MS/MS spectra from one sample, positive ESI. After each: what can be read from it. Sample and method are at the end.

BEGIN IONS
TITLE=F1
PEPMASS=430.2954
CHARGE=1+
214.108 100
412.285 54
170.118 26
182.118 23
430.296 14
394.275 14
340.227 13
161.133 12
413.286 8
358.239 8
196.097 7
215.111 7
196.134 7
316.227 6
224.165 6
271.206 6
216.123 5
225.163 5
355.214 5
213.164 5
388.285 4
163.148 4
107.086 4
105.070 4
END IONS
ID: [M+H]+ of C26H39NO4; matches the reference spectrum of C1(C)CC(C)C2C(C=CC(C3(C)OC3C)C2C(=O)c2c(O)c(C(C)CC)n(C)c2O)C1. RT 135 s.
Peak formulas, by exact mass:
105.070 = C8H9+
107.086 = C8H11+
161.133 = C12H17+
163.148 = C12H19+
170.118 = C9H16NO2+ from *c1c(O)c(C(C)CC)n(C)c1O
182.118 = C10H16NO2+
196.097 = C10H14NO3+ from *C(=O)c1c(O)c(C(C)CC)n(C)c1O
196.134 = C11H18NO2+
213.164 = C16H21+
214.108 = C10H16NO4+
224.165 = C13H22NO2+
225.163 = C17H21+
316.227 = C20H30NO2+
340.227 = C22H30NO2+ (C4H10O2 lost)
358.239 = C22H32NO3+ from *C1C=CC2CC(C)CC(C)C2C1C(=O)c1c(O)c(C(C)CC)n(C)c1O
388.285 = C24H38NO3+ (C2H2O lost)
394.275 = C26H36NO2+ (2 H2O lost)
412.285 = C26H38NO3+ (H2O lost)
430.296 = C26H40NO4+ precursor

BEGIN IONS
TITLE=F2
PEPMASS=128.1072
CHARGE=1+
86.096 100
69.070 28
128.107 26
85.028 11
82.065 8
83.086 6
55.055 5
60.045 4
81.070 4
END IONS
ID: The ion is C7H14NO+. (p = 1.00). RT 136 s.
Chance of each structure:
3-Amino-5-methylhexanoic acid, CC(C)CC(N)CC(=O)O as [M+H-H2O]+, p=0.24
4-butylazetidin-2-one, CCCCC1CC(=O)N1 as [M+H]+, p=0.05
3-Amino-4-methylhexanoic acid, CCC(C)C(N)CC(=O)O as [M+H-H2O]+, p=0.04
4-(2-methylpropyl)azetidin-2-one, CC(C)CC1CC(=O)N1 as [M+H]+, p=0.03
not listed, p=0.64
Peak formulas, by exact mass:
55.055 = C4H7+ (C3H7NO lost)
60.045 = C2H6NO+ (C5H8 lost)
69.070 = C5H9+ (C2H5NO lost)
81.070 = C6H9+ (CH5NO lost)
82.065 = C5H8N+ (C2H6O lost)
83.086 = C6H11+ (CH3NO lost)
86.096 = C5H12N+ (C2H2O lost)
128.107 = C7H14NO+ precursor

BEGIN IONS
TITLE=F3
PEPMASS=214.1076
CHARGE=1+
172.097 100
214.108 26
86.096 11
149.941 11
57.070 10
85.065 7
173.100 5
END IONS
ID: The ion is C10H16NO4+. (p = 1.00). RT 136 s.
Peak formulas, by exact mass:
57.070 = C4H9+
85.065 = C5H9O+
86.096 = C5H12N+
172.097 = C8H14NO3+ (C2H2O lost)
214.108 = C10H16NO4+ precursor

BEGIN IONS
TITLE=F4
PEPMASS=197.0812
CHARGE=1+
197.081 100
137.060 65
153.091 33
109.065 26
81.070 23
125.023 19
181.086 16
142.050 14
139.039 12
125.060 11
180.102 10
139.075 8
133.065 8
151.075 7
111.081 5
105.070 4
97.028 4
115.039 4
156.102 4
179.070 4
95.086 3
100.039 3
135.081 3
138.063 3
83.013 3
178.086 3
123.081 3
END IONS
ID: The ion is C10H13O4+. (p = 1.00). RT 137 s.
Peak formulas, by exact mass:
81.070 = C6H9+
83.013 = C4H3O2+
95.086 = C7H11+
97.028 = C5H5O2+
105.070 = C8H9+ (C2H4O4 lost)
109.065 = C7H9O+ (C3H4O3 lost)
111.081 = C7H11O+ (C3H2O3 lost)
115.039 = C5H7O3+ (C5H6O lost)
123.081 = C8H11O+ (C2H2O3 lost)
125.023 = C6H5O3+ (C4H8O lost)
125.060 = C7H9O2+ (C3H4O2 lost)
133.065 = C9H9O+ (CH2O2 + H2O lost)
135.081 = C9H11O+ (CH2O3 lost)
137.060 = C8H9O2+ (C2H4O2 lost)
139.039 = C7H7O3+ (C3H6O lost)
139.075 = C8H11O2+ (C2H2O2 lost)
151.075 = C9H11O2+ (CH2O2 lost)
153.091 = C9H13O2+ (CO2 lost)
179.070 = C10H11O3+ (H2O lost)
197.081 = C10H13O4+ precursor

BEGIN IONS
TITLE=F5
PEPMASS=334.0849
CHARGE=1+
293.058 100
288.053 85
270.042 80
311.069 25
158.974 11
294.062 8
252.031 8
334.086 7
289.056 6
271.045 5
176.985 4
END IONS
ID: No annotation. RT 137 s.

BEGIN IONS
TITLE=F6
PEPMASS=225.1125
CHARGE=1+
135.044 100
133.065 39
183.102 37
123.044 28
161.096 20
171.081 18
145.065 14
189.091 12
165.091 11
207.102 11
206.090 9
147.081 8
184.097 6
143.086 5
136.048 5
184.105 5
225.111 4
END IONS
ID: Likely formula C12H16O4 ([M+H]+, ion C12H17O4+). (p = 0.96). RT 138 s.
Chance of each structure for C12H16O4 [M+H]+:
1-(1,3-Dihydro-4-hydroxy-1-isobenzofuran, CC(O)C(O)CC1OCc2c(O)cccc21, p=0.06
Vaccinol L, CC(O)C(O)CCc1cccc(O)c1C=O, p=0.05
not listed, p=0.89
Peak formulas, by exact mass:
123.044 = C7H7O2+
133.065 = C9H9O+ (C3H8O3 lost)
135.044 = C8H7O2+ (C4H10O2 lost)
143.086 = C11H11+ (CH6O4 lost)
145.065 = C10H9O+ (C2H8O3 lost)
147.081 = C10H11O+ (C2H6O3 lost)
161.096 = C11H13O+ (CH2O2 + H2O lost)
165.091 = C10H13O2+ (C2H4O2 lost)
171.081 = C12H11O+ (3 H2O lost)
183.102 = C10H15O3+ (C2H2O lost)
189.091 = C12H13O2+ (2 H2O lost)
207.102 = C12H15O3+ (H2O lost)
225.111 = C12H17O4+ precursor

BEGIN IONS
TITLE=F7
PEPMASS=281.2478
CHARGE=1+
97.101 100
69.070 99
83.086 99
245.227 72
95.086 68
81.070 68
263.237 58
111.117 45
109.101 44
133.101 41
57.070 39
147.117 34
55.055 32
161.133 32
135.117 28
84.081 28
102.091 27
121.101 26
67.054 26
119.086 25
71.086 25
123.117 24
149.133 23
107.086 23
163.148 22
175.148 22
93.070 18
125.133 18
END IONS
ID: FA 18:2, C18H32O2, [M+H]+ (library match). Belongs to fatty acid. RT 139 s.
Peak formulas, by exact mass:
57.070 = C4H9+
67.054 = C5H7+
69.070 = C5H9+
71.086 = C5H11+
81.070 = C6H9+
83.086 = C6H11+
93.070 = C7H9+
95.086 = C7H11+
97.101 = C7H13+
107.086 = C8H11+
109.101 = C8H13+
111.117 = C8H15+
119.086 = C9H11+
121.101 = C9H13+
123.117 = C9H15+
125.133 = C9H17+
133.101 = C10H13+
135.117 = C10H15+
147.117 = C11H15+
149.133 = C11H17+
163.148 = C12H19+
245.227 = C18H29+ (2 H2O lost)
263.237 = C18H31O+ (H2O lost)

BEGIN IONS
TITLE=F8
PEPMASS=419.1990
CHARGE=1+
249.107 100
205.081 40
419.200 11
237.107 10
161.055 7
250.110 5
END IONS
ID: No annotation. RT 139 s.

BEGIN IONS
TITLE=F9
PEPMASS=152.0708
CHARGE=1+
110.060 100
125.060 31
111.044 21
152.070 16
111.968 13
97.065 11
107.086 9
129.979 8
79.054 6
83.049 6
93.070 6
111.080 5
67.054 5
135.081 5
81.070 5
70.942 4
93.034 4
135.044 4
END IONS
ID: The ion is C8H10NO2+. (p = 1.00). RT 140 s.
Peak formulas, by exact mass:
67.054 = C5H7+ (C3H3NO2 lost)
79.054 = C6H7+ (C2H3NO2 lost)
81.070 = C6H9+ (C2HNO2 lost)
83.049 = C5H7O+ (C3H3NO lost)
93.034 = C6H5O+ (C2H5NO lost)
93.070 = C7H9+ (CHNO2 lost)
97.065 = C6H9O+ (C2HNO lost)
110.060 = C6H8NO+ (C2H2O lost)
111.044 = C6H7O2+ (C2H3N lost)
125.060 = C7H9O2+ (HCN lost)
135.044 = C8H7O2+ (NH3 lost)
152.070 = C8H10NO2+ precursor

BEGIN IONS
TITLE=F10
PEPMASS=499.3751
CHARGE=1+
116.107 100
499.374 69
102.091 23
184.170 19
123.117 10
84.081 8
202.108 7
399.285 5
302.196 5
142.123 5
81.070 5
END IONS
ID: Likely formula C27H50N2O6 ([M+H]+, ion C27H51N2O6+). (p = 0.96). RT 140 s.
Peak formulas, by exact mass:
81.070 = C6H9+
84.081 = C5H10N+
102.091 = C5H12NO+
116.107 = C6H14NO+
123.117 = C9H15+
142.123 = C8H16NO+
184.170 = C11H22NO+
202.108 = C9H16NO4+
302.196 = C15H28NO5+
399.285 = C21H39N2O5+
499.374 = C27H51N2O6+ precursor

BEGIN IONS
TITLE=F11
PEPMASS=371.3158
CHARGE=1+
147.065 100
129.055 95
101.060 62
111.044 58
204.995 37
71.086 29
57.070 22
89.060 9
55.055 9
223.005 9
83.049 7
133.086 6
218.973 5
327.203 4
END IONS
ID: Level 3: C22H42O4 | [M+H]+ | Di(2-ethylhexyl) adipate or isomer | CCCCC(CC)COC(=O)CCCCC(=O)OCC(CC)CCCC. (Lipids and lipid-like molecules / Fatty Acyls). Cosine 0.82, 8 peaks. RT 142 s.
Peak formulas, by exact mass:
55.055 = C4H7+
57.070 = C4H9+
71.086 = C5H11+
83.049 = C5H7O+
101.060 = C5H9O2+
111.044 = C6H7O2+
129.055 = C6H9O3+
147.065 = C6H11O4+

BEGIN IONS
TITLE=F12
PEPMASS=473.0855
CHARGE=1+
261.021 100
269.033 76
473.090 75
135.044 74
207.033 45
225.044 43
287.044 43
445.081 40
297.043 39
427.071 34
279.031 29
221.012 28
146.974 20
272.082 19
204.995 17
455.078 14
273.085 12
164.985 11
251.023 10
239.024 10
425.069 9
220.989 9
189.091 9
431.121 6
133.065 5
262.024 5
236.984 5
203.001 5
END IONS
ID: Not annotated. RT 143 s.

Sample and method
Sample origin: Alternaria
MS platform: Q Exactive
Study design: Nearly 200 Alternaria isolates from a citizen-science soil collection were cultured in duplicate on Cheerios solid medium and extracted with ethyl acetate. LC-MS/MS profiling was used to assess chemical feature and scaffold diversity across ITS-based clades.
Sample metadata: extract: ethyl acetate; time: 3 weeks; material: fungal culture extract; method: C18 reverse phase, positive ESI, Q Exactive
Title: Chemical and Genetic Fungal Diversity
Accession: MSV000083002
